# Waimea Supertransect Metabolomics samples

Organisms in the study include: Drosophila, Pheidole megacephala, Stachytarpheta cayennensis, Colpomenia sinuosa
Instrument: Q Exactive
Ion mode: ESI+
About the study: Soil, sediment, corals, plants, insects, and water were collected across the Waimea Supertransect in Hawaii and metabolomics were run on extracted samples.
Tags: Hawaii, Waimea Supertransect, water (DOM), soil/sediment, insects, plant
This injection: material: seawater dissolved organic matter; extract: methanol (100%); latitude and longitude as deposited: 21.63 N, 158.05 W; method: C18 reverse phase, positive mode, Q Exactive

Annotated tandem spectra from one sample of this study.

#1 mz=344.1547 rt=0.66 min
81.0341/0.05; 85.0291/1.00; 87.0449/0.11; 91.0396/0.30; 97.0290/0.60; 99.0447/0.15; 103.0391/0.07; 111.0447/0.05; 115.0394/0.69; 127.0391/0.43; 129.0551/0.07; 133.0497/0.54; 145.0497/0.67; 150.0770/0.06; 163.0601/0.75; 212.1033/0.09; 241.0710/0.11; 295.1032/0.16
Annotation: C12H26NO10+; most likely C12H22O10 as [M+NH4]+. No structure assigned.
Peak assignments: 81.0341: C5H5O+; 85.0291: C4H5O2+; 87.0449: C4H7O2+; 91.0396: C3H7O3+; 97.0290: C5H5O2+; 99.0447: C5H7O2+; 103.0391: C4H7O3+; 111.0447: C6H7O2+; 115.0394: C5H7O3+; 127.0391: C6H7O3+; 129.0551: C6H9O3+; 133.0497: C5H9O4+; 145.0497: C6H9O4+ loss of C6H17NO6; 150.0770: C5H12NO4+ loss of C7H14O6; 163.0601: C6H11O5+ loss of C6H15NO5; 241.0710: C11H13O6+ loss of CH13NO4; 295.1032: C11H19O9+ loss of CH7NO

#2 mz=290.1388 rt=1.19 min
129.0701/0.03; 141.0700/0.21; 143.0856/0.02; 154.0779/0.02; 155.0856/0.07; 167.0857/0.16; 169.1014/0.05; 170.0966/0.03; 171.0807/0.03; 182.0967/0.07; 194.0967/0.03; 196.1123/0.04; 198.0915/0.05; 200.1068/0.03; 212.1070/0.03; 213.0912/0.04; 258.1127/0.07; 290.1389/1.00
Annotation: The ion is C16H20NO4+.
Peak assignments: 129.0701: C10H9+ loss of C6H11NO4; 141.0700: C11H9+ loss of C5H11NO4; 143.0856: C11H11+ loss of C5H9NO4; 154.0779: C12H10+•; 155.0856: C12H11+ loss of C4H9NO4; 167.0857: C13H11+ loss of C3H9NO4; 169.1014: C13H13+ loss of C3H7NO4; 170.0966: C12H12N+ loss of C4H8O4; 171.0807: C12H11O+ loss of C4H9NO3; 182.0967: C13H12N+ loss of C3H8O4; 194.0967: C14H12N+ loss of C2H8O4; 196.1123: C14H14N+ loss of C2H6O4; 198.0915: C13H12NO+ loss of C3H8O3; 200.1068: C13H14NO+ loss of C3H6O3; 212.1070: C14H14NO+ loss of C2H6O3; 213.0912: C14H13O2+ loss of C2H7NO2; 258.1127: C15H16NO3+ loss of CH4O; 290.1389: C16H20NO4+ precursor

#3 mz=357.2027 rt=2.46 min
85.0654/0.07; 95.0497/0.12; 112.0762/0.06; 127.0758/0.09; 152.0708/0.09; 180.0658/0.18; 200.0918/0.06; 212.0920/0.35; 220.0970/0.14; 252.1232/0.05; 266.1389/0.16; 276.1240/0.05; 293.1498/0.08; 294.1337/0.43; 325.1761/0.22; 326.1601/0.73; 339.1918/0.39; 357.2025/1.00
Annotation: Best formula C17H28N2O6 as [M+H]+; not identified further.
Peak assignments: 85.0654: C5H9O+; 95.0497: C6H7O+; 112.0762: C6H10NO+; 127.0758: C7H11O2+; 152.0708: C8H10NO2+; 180.0658: C9H10NO3+ loss of C8H19NO3; 200.0918: C9H14NO4+ loss of C8H15NO2; 212.0920: C10H14NO4+ loss of C7H15NO2; 252.1232: C13H18NO4+ loss of C4H11NO2; 266.1389: C14H20NO4+ loss of C3H9NO2; 276.1240: C15H18NO4+ loss of C2H11NO2; 293.1498: C15H21N2O4+ loss of C2H8O2; 294.1337: C15H20NO5+ loss of C2H9NO; 325.1761: C16H25N2O5+ loss of CH4O; 326.1601: C16H24NO6+ loss of CH5N; 339.1918: C17H27N2O5+ loss of H2O; 357.2025: C17H29N2O6+ precursor

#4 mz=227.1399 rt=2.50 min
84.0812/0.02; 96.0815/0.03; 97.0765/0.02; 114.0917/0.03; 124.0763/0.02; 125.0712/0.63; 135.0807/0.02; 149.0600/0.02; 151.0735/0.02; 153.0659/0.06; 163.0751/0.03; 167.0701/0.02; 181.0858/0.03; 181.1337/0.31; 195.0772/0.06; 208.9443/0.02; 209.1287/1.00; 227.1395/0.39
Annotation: C11H19N2O3+; most likely C11H18N2O3 as [M+H]+. No structure assigned.
Peak assignments: 125.0712: C6H9N2O+ loss of C5H10O2; 153.0659: C7H9N2O2+ loss of C4H10O; 181.1337: C10H17N2O+ loss of CH2O2; 209.1287: C11H17N2O2+ loss of H2O; 227.1395: C11H19N2O3+ precursor

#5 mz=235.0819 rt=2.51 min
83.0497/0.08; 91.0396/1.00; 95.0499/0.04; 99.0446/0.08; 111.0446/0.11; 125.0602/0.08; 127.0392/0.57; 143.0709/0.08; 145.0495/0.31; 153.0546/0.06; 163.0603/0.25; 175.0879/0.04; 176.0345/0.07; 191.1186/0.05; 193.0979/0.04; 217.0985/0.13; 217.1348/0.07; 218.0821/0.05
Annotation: The ion is C9H15O7+.
Peak assignments: 83.0497: C5H7O+ loss of C4H8O6; 91.0396: C3H7O3+ loss of C6H8O4; 99.0446: C5H7O2+ loss of C4H8O5; 111.0446: C6H7O2+ loss of C3H8O5; 125.0602: C7H9O2+ loss of C2H6O5; 127.0392: C6H7O3+ loss of C3H8O4; 143.0709: C7H11O3+ loss of C2H4O4; 145.0495: C6H9O4+ loss of C3H6O3; 153.0546: C8H9O3+ loss of CH6O4; 163.0603: C6H11O5+ loss of C3H4O2

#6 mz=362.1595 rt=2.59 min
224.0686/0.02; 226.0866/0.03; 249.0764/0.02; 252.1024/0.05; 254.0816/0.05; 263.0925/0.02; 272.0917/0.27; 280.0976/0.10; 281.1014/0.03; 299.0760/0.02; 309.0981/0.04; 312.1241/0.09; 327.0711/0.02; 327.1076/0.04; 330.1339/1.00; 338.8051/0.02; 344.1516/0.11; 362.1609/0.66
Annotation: C19H24NO6+; most likely C19H23NO6 as [M+H]+. No structure assigned.
Peak assignments: 252.1024: C16H14NO2+ loss of C3H10O4; 272.0917: C15H14NO4+ loss of C4H10O2; 280.0976: C17H14NO3+ loss of C2H10O3; 312.1241: C18H18NO4+ loss of CH6O2; 330.1339: C18H20NO5+ loss of CH4O; 344.1516: C19H22NO5+ loss of H2O; 362.1609: C19H24NO6+ precursor

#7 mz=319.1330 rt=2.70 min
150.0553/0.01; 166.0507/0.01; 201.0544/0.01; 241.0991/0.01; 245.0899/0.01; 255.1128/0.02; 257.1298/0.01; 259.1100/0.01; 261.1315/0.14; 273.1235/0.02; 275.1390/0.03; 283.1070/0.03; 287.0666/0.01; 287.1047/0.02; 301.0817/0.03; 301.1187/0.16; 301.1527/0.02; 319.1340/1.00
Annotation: No confident match or formula.

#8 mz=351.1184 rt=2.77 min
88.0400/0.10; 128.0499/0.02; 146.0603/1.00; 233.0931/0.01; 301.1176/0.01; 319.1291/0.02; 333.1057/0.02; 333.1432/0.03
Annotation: Level 4: C16H18N2O7 | [M+H]+.
Peak assignments: 88.0400: C3H6NO2+; 146.0603: C9H8NO+

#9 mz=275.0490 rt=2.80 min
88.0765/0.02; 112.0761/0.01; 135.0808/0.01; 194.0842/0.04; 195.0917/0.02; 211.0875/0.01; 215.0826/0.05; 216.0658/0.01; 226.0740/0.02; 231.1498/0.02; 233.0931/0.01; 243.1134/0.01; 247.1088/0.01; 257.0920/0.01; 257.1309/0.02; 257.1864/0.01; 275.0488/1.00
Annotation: Ensulizole, O=S(=O)(O)c1ccc2nc(-c3ccccc3)[nH]c2c1 or a close isomer (C13H10N2O3S, [M+H]+).
Possible structures for C13H10N2O3S [M+H]+ (probability): 0.43 Ensulizole, O=S(=O)(O)c1ccc2nc(-c3ccccc3)[nH]c2c1; 0.57 none of these
Peak assignments: 194.0842: C13H10N2+•; 195.0917: C13H11N2+ loss of SO3; 211.0875: C13H11N2O+ loss of O2S; 215.0826: C12H11N2O2+ loss of COS; 216.0658: C12H10NO3+ loss of CHNS; 226.0740: C13H10N2O2+•; 275.0488: C13H11N2O3S+ precursor

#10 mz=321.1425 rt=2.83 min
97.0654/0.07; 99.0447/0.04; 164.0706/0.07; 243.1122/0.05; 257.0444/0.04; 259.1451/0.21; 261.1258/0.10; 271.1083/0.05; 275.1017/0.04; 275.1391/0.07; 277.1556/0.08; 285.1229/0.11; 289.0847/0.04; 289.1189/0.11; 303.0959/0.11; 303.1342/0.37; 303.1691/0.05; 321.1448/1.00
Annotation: The ion is C16H21N2O5+.
Peak assignments: 97.0654: C6H9O+; 99.0447: C5H7O2+; 164.0706: C9H10NO2+ loss of C7H11NO3; 243.1122: C11H17NO5+•; 259.1451: C15H19N2O2+ loss of CH2O3; 271.1083: C15H15N2O3+ loss of CH6O2; 275.1391: C15H19N2O3+ loss of CH2O2; 277.1556: C15H21N2O3+ loss of CO2; 289.1189: C15H17N2O4+ loss of CH4O; 303.1342: C16H19N2O4+ loss of H2O; 321.1448: C16H21N2O5+ precursor

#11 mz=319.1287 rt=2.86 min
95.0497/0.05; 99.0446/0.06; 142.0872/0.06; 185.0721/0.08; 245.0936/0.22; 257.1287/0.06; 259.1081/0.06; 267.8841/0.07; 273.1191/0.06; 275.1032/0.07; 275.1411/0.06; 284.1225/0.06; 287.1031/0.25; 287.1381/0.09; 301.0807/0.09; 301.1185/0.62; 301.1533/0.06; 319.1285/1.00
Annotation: Tentative composition C16H19N2O5+.
Peak assignments: 95.0497: C6H7O+; 99.0446: C5H7O2+; 142.0872: C7H12NO2+ loss of C9H7NO3; 185.0721: C11H9N2O+ loss of C5H10O4; 245.0936: C13H13N2O3+ loss of C3H6O2; 257.1287: C15H17N2O2+ loss of CH2O3; 259.1081: C14H15N2O3+ loss of C2H4O2; 275.1032: C14H15N2O4+ loss of C2H4O; 275.1411: C15H19N2O3+ loss of CO2; 287.1031: C15H15N2O4+ loss of CH4O; 301.1185: C16H17N2O4+ loss of H2O; 319.1285: C16H19N2O5+ precursor

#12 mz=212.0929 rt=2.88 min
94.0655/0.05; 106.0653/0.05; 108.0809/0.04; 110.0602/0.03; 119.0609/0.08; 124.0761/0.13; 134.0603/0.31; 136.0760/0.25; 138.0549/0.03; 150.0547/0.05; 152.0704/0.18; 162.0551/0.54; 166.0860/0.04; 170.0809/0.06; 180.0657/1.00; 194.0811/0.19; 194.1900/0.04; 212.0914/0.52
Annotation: The ion is C10H14NO4+.
Peak assignments: 94.0655: C6H8N+ loss of C4H6O4; 106.0653: C7H8N+ loss of C3H6O4; 124.0761: C7H10NO+ loss of C3H4O3; 134.0603: C8H8NO+ loss of C2H6O3; 136.0760: C8H10NO+ loss of C2H4O3; 150.0547: C8H8NO2+ loss of C2H6O2; 152.0704: C8H10NO2+ loss of C2H4O2; 162.0551: C9H8NO2+ loss of CH6O2; 170.0809: C8H12NO3+ loss of C2H2O; 180.0657: C9H10NO3+ loss of CH4O; 194.0811: C10H12NO3+ loss of H2O; 212.0914: C10H14NO4+ precursor

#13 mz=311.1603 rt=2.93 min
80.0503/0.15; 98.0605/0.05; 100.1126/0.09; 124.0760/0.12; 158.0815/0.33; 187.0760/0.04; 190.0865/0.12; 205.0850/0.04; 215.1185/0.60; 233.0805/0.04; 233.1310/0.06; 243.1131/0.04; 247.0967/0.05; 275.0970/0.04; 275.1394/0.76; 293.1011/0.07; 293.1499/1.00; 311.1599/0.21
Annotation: C15H23N2O5+; most likely C15H22N2O5 as [M+H]+. No structure assigned.
Peak assignments: 80.0503: C5H6N+; 98.0605: C5H8NO+; 100.1126: C6H14N+; 124.0760: C7H10NO+ loss of C8H13NO4; 158.0815: C7H12NO3+ loss of C8H11NO2; 190.0865: C11H12NO2+ loss of C4H11NO3; 215.1185: C13H15N2O+ loss of C2H8O4; 247.0967: C14H15O4+ loss of CH8N2O; 275.1394: C15H19N2O3+ loss of 2 H2O; 293.1499: C15H21N2O4+ loss of H2O; 311.1599: C15H23N2O5+ precursor

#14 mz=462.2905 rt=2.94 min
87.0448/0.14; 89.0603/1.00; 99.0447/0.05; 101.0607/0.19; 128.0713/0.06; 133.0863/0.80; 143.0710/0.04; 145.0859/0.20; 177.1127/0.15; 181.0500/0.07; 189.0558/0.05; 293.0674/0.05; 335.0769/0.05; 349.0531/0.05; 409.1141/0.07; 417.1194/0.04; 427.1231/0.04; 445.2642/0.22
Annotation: C19H44NO11+; most likely C19H40O11 as [M+NH4]+. No structure assigned.
Possible structures for C19H40O11 [M+NH4]+ (probability): 0.06 OCCOCCOCCOCCOCC(O)COCCOCCOCCOCCO (in silico); 0.05 OCCOCCOCCOCCOCCOCC(O)COCCOCCOCCO (in silico); 0.89 none of these
Peak assignments: 87.0448: C4H7O2+; 89.0603: C4H9O2+; 99.0447: C5H7O2+; 101.0607: C5H9O2+; 133.0863: C6H13O3+; 143.0710: C7H11O3+; 145.0859: C7H13O3+; 177.1127: C8H17O4+; 181.0500: C9H9O4+; 189.0558: C11H9O3+; 445.2642: C19H41O11+ loss of NH3

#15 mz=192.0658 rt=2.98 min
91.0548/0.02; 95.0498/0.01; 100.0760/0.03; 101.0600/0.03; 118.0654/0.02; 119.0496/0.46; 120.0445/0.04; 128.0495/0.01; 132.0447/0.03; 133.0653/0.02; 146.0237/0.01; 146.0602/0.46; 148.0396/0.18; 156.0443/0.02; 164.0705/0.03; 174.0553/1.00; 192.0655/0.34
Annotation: C10H10NO3+; most likely C10H9NO3 as [M+H]+. No structure assigned.
Peak assignments: 119.0496: C8H7O+ loss of C2H3NO2; 120.0445: C7H6NO+ loss of C3H4O2; 146.0602: C9H8NO+ loss of CH2O2; 148.0396: C8H6NO2+ loss of C2H4O; 174.0553: C10H8NO2+ loss of H2O; 192.0655: C10H10NO3+ precursor

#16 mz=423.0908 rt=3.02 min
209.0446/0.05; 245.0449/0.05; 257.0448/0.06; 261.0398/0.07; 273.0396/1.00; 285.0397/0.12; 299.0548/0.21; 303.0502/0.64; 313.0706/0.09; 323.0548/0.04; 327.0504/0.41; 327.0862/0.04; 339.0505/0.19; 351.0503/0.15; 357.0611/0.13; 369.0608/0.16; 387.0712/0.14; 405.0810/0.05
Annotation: Mangiferin, C19H18O11, [M+H]+, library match (level 2). SMILES O=c1c2cc(O)c(O)cc2oc2cc(O)c(C3OC(CO)C(O)C(O)C3O)c(O)c12 The spectrum does not separate it from 2-C-beta-Glucofuranosylmangiferin (O=c1c2cc(O)c(O)cc2oc2cc(O)c(C3OC(C(O)CO)C(O)C3O)c(O)c12).
Peak assignments: 257.0448: C14H9O5+ loss of C5H10O6; 261.0398: C13H9O6+ loss of C6H10O5; 273.0396: C14H9O6+ loss of C5H10O5; 285.0397: C15H9O6+ loss of C4H10O5; 299.0548: C16H11O6+ loss of C3H8O5; 303.0502: C15H11O7+ loss of C4H8O4; 313.0706: C17H13O6+ loss of C2H6O5; 323.0548: C18H11O6+ loss of CH8O5; 327.0504: C17H11O7+ loss of C2H8O4; 339.0505: C18H11O7+ loss of CH8O4; 351.0503: C19H11O7+ loss of H8O4; 357.0611: C18H13O8+ loss of CH6O3; 369.0608: C19H13O8+ loss of 3 H2O; 387.0712: C19H15O9+ loss of 2 H2O

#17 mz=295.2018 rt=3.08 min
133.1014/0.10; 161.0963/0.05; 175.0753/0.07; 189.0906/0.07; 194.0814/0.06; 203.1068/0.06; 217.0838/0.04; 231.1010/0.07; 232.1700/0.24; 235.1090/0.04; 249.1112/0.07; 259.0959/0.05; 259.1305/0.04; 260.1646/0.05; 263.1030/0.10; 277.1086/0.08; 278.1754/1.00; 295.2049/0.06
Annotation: The ion is C16H27N2O3+.
Peak assignments: 133.1014: C10H13+ loss of C6H14N2O3; 161.0963: C11H13O+ loss of C5H14N2O2; 194.0814: C10H12NO3+ loss of C6H15N; 203.1068: C13H15O2+ loss of C3H12N2O; 232.1700: C15H22NO+ loss of CH5NO2; 260.1646: C16H22NO2+ loss of H2O + NH3; 278.1754: C16H24NO3+ loss of NH3; 295.2049: C16H27N2O3+ precursor

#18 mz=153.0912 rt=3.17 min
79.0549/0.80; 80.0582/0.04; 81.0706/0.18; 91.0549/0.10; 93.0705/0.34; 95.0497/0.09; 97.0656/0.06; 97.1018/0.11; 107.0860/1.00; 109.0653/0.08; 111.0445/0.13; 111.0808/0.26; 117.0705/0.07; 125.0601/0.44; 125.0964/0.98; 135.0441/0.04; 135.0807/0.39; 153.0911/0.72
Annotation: The ion is C9H13O2+. May be an in-source fragment.
Peak assignments: 79.0549: C6H7+ loss of C3H6O2; 81.0706: C6H9+ loss of C3H4O2; 91.0549: C7H7+ loss of C2H6O2; 93.0705: C7H9+ loss of C2H4O2; 95.0497: C6H7O+ loss of C3H6O; 97.0656: C6H9O+ loss of C3H4O; 97.1018: C7H13+ loss of C2O2; 107.0860: C8H11+ loss of CH2O2; 109.0653: C7H9O+ loss of C2H4O; 111.0445: C6H7O2+ loss of C3H6; 111.0808: C7H11O+ loss of C2H2O; 117.0705: C9H9+ loss of 2 H2O; 125.0601: C7H9O2+ loss of C2H4; 125.0964: C8H13O+ loss of CO; 135.0807: C9H11O+ loss of H2O; 153.0911: C9H13O2+ precursor

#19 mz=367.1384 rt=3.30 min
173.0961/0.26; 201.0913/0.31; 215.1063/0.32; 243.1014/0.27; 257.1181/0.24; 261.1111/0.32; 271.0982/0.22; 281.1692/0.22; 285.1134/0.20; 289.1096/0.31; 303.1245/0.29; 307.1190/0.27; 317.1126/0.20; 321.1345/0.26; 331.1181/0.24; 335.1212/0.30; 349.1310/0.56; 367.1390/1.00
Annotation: The ion is C18H23O8+. May be an in-source fragment.
Peak assignments: 173.0961: C12H13O+ loss of C6H10O7; 201.0913: C13H13O2+ loss of C5H10O6; 243.1014: C15H15O3+ loss of C3H8O5; 257.1181: C16H17O3+ loss of C2H6O5; 271.0982: C16H15O4+ loss of C2H8O4; 285.1134: C17H17O4+ loss of CH6O4; 289.1096: C16H17O5+ loss of C2H6O3; 303.1245: C17H19O5+ loss of CH2O2 + H2O; 307.1190: C16H19O6+ loss of C2H4O2; 321.1345: C17H21O6+ loss of CH2O2; 331.1181: C18H19O6+ loss of 2 H2O; 349.1310: C18H21O7+ loss of H2O; 367.1390: C18H23O8+ precursor

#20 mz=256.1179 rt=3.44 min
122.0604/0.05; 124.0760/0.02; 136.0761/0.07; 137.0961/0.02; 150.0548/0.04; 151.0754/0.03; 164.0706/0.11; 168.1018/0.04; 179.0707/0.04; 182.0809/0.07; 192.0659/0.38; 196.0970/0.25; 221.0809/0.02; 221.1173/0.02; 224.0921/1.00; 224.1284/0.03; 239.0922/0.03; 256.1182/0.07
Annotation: The ion is C12H18NO5+.
Peak assignments: 122.0604: C7H8NO+ loss of C5H10O4; 136.0761: C8H10NO+ loss of C4H8O4; 164.0706: C9H10NO2+ loss of C3H8O3; 168.1018: C9H14NO2+ loss of C3H4O3; 179.0707: C10H11O3+ loss of C2H7NO2; 182.0809: C9H12NO3+ loss of C3H6O2; 192.0659: C10H10NO3+ loss of C2H8O2; 196.0970: C10H14NO3+ loss of C2H4O2; 224.0921: C11H14NO4+ loss of CH4O; 256.1182: C12H18NO5+ precursor

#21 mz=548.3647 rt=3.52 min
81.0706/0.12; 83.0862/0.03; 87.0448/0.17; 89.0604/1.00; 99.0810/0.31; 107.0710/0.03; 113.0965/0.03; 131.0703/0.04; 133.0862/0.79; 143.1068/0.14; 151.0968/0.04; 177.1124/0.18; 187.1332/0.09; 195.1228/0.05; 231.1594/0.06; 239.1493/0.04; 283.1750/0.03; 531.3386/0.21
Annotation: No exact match. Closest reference: undecaethylene glycol, OCCOCCOCCOCCOCCOCCOCCOCCOCCOCCOCCO ([M+NH4]+ 520.3328), shifted by +28.0313 (+C2H4). Formula C24H50O12, [M+NH4]+. The scaffold is a hypothesis.
Peak assignments: 87.0448: C4H7O2+; 89.0604: C4H9O2+; 131.0703: C6H11O3+; 133.0862: C6H13O3+; 177.1124: C8H17O4+; 531.3386: C24H51O12+ loss of NH3

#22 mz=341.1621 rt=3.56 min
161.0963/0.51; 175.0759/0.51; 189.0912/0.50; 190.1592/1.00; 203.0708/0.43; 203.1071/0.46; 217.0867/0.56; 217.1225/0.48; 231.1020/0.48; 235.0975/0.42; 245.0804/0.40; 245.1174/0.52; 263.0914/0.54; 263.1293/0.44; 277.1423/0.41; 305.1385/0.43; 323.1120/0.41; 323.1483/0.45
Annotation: Unassigned.

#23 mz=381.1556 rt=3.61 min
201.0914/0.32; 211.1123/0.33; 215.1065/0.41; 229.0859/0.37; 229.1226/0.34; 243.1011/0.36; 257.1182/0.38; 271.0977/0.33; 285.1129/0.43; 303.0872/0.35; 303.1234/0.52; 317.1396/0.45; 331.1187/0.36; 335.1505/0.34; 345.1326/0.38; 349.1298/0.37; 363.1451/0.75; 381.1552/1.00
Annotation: C19H25O8+; most likely C19H24O8 as [M+H]+. No structure assigned.
Peak assignments: 201.0914: C13H13O2+ loss of C6H12O6; 211.1123: C15H15O+ loss of C4H10O7; 229.0859: C14H13O3+ loss of C5H12O5; 229.1226: C15H17O2+ loss of C4H8O6; 257.1182: C16H17O3+ loss of C3H8O5; 271.0977: C16H15O4+ loss of C3H10O4; 285.1129: C17H17O4+ loss of C2H8O4; 303.0872: C16H15O6+ loss of C3H10O2; 303.1234: C17H19O5+ loss of C2H6O3; 317.1396: C18H21O5+ loss of CH2O2 + H2O; 331.1187: C18H19O6+ loss of CH6O2; 335.1505: C18H23O6+ loss of CH2O2; 349.1298: C18H21O7+ loss of CH4O; 363.1451: C19H23O7+ loss of H2O; 381.1552: C19H25O8+ precursor

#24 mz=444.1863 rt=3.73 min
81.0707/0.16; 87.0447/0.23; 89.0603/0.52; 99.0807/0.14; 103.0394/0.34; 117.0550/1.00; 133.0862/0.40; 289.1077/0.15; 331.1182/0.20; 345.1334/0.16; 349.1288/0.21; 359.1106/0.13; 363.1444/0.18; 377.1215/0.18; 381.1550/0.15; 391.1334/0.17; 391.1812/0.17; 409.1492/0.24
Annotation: C20H30NO10+; most likely C20H26O10 as [M+NH4]+. No structure assigned.
Peak assignments: 81.0707: C6H9+; 87.0447: C4H7O2+; 89.0603: C4H9O2+; 99.0807: C6H11O+; 103.0394: C4H7O3+; 117.0550: C5H9O3+; 133.0862: C6H13O3+; 331.1182: C18H19O6+ loss of C2H11NO4; 345.1334: C19H21O6+ loss of CH9NO4; 349.1288: C18H21O7+ loss of C2H9NO3; 363.1444: C19H23O7+ loss of CH7NO3; 381.1550: C19H25O8+ loss of CH5NO2; 409.1492: C20H25O9+ loss of H2O + NH3

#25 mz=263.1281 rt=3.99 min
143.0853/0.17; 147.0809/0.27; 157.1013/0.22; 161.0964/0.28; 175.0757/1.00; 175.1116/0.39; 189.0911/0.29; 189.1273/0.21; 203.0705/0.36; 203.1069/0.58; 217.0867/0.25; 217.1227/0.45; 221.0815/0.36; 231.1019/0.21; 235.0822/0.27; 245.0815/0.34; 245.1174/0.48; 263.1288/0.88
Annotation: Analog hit: Terrecyclic Acid | C=C1C(=O)CC2C3CCC(C(=O)O)C12CC3(C)C | [M+H]+ | delta +13.9793 | +O -H2. Likely C15H18O4, observed as [M+H]+. The link is tentative.
Peak assignments: 143.0853: C11H11+ loss of C4H8O4; 147.0809: C10H11O+ loss of C5H8O3; 157.1013: C12H13+ loss of C3H6O4; 161.0964: C11H13O+ loss of C4H6O3; 175.0757: C11H11O2+ loss of C4H8O2; 175.1116: C12H15O+ loss of C3H4O3; 189.0911: C12H13O2+ loss of C3H6O2; 189.1273: C13H17O+ loss of C2H2O3; 203.1069: C13H15O2+ loss of C2H4O2; 217.1227: C14H17O2+ loss of CH2O2; 245.1174: C15H17O3+ loss of H2O; 263.1288: C15H19O4+ precursor

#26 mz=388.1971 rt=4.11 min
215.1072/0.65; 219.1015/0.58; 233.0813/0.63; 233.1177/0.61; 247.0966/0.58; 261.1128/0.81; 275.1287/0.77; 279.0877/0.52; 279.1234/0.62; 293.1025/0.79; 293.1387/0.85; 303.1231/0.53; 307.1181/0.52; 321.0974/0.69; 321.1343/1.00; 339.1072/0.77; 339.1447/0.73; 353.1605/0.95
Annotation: C18H30NO8+; most likely C18H26O8 as [M+NH4]+. No structure assigned.
Peak assignments: 261.1128: C15H17O4+ loss of C3H13NO4; 275.1287: C16H19O4+ loss of C2H11NO4; 279.1234: C15H19O5+ loss of C3H11NO3; 293.1025: C15H17O6+ loss of C3H13NO2; 293.1387: C16H21O5+ loss of C2H9NO3; 303.1231: C17H19O5+ loss of CH11NO3; 307.1181: C16H19O6+ loss of C2H11NO2; 321.1343: C17H21O6+ loss of CH9NO2; 339.1447: C17H23O7+ loss of CH7NO; 353.1605: C18H25O7+ loss of H2O + NH3

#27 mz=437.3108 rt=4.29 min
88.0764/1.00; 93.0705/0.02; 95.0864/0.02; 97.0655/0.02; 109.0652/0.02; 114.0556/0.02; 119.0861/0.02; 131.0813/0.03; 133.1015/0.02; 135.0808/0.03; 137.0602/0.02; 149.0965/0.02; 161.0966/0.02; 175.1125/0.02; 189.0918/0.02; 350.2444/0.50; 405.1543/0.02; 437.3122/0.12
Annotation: C23H41N4O4+; most likely C23H40N4O4 as [M+H]+. No structure assigned. Likely class: Oxazinanes.
Possible structures for C23H40N4O4 [M+H]+ (probability): 0.22 O=C(NC1CCC(CC2CCC(NC(=O)N3CCOCC3)CC2)CC1)N1CCOCC1 (in silico); 0.78 none of these
Peak assignments: 88.0764: C4H10NO+; 350.2444: C19H32N3O3+ loss of C4H9NO; 437.3122: C23H41N4O4+ precursor

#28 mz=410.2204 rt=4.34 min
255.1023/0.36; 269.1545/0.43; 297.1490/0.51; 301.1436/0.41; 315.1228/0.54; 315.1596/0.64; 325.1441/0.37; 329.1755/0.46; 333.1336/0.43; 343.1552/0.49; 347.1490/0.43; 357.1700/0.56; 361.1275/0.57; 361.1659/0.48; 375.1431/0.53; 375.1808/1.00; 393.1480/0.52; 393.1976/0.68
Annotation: C21H32NO7+; most likely C21H28O7 as [M+NH4]+. No structure assigned.
Peak assignments: 269.1545: C18H21O2+ loss of C3H11NO5; 297.1490: C19H21O3+ loss of C2H11NO4; 301.1436: C18H21O4+ loss of C3H11NO3; 315.1228: C18H19O5+ loss of C3H13NO2; 315.1596: C19H23O4+ loss of C2H9NO3; 325.1441: C20H21O4+ loss of CH11NO3; 329.1755: C20H25O4+ loss of CH7NO3; 333.1336: C18H21O6+ loss of C3H11NO; 343.1552: C20H23O5+ loss of CH9NO2; 347.1490: C19H23O6+ loss of C2H9NO; 357.1700: C21H25O5+ loss of 2 H2O + NH3; 361.1659: C20H25O6+ loss of CH7NO; 375.1808: C21H27O6+ loss of H2O + NH3

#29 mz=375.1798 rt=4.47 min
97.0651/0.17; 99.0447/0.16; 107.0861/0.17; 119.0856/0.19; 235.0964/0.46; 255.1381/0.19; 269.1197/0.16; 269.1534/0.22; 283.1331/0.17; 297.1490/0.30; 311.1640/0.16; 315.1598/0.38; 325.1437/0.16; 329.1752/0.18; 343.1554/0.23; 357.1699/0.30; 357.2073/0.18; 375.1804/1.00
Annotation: The ion is C21H27O6+. Likely class: Prenol lipids.
Peak assignments: 97.0651: C6H9O+; 99.0447: C5H7O2+; 107.0861: C8H11+; 119.0856: C9H11+; 235.0964: C13H15O4+ loss of C8H12O2; 255.1381: C17H19O2+ loss of C4H8O4; 269.1197: C17H17O3+ loss of C4H10O3; 283.1331: C18H19O3+ loss of C3H8O3; 297.1490: C19H21O3+ loss of C2H6O3; 311.1640: C20H23O3+ loss of CH2O2 + H2O; 315.1598: C19H23O4+ loss of C2H4O2; 325.1437: C20H21O4+ loss of CH6O2; 329.1752: C20H25O4+ loss of CH2O2; 343.1554: C20H23O5+ loss of CH4O; 357.1699: C21H25O5+ loss of H2O; 375.1804: C21H27O6+ precursor
